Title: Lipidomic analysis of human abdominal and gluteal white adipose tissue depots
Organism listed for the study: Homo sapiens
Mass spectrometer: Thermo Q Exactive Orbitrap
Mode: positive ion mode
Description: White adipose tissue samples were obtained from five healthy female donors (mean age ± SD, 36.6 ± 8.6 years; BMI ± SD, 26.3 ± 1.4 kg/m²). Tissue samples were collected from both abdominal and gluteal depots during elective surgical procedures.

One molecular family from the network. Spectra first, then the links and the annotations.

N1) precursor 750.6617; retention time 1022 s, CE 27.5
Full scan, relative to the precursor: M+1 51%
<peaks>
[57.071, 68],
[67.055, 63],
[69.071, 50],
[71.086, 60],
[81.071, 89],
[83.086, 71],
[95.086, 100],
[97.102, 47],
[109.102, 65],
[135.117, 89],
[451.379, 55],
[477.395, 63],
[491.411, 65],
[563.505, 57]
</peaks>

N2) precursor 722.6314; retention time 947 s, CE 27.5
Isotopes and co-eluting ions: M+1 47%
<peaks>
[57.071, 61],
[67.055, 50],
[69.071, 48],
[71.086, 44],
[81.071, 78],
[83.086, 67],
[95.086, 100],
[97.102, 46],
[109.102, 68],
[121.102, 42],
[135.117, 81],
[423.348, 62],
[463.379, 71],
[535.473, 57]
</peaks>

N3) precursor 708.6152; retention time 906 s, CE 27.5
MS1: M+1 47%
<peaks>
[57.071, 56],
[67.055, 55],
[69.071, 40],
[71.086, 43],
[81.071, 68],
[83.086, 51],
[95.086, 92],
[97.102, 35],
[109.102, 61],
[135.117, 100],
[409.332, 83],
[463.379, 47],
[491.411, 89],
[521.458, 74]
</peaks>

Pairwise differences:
N1 vs N2: delta m/z 28.030, +C2H4
N1 vs N3: delta m/z 42.047, +C3H6

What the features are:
N1: triacylglycerol; TG 43:2; C46H84O6; [M+NH4]+.
N2: Lipid: TG 41:2 (C44H80O6, [M+NH4]+). Only the total of carbons and double bonds is known.
N3: triacylglycerol; TG 40:2; C43H78O6; [M+NH4]+. Only the total of carbons and double bonds is known.
